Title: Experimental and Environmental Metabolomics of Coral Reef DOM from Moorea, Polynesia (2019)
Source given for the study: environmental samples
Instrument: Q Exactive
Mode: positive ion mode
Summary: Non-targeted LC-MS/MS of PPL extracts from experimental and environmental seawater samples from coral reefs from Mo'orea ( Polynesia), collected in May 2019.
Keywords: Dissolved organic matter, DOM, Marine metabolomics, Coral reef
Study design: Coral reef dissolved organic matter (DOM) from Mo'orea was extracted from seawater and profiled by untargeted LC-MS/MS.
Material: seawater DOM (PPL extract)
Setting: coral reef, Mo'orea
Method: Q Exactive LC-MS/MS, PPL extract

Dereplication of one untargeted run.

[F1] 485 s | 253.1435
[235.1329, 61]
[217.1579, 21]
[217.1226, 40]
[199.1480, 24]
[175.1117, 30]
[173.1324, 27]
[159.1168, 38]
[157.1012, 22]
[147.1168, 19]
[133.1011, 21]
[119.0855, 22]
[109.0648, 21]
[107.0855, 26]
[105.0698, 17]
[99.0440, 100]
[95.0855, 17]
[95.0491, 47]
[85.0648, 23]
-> The ion is C14H21O4+. (p = 0.99)

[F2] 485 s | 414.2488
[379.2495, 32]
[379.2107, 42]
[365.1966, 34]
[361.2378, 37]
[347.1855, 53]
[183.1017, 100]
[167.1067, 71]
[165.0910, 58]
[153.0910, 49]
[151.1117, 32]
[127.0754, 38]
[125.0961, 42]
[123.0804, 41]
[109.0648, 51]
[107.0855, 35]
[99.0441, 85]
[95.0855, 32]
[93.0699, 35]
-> Assigned ions: 347.1855 C20H27O5+, 109.0648 C7H9O+, 99.0441 C5H7O2+. C21H36NO7+; most likely C21H32O7 as [M+NH4]+. No structure assigned. (p = 0.98)

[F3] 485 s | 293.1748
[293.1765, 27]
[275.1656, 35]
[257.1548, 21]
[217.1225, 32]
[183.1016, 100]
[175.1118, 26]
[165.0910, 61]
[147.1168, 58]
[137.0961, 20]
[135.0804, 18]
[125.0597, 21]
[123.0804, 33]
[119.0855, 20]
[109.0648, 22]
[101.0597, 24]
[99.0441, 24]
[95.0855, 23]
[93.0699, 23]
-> Main product ions: 217.1225 C14H17O2+, 175.1118 C12H15O+, 147.1168 C11H15+, 101.0597 C5H9O2+. The ion is C17H25O4+. (p = 1.00)
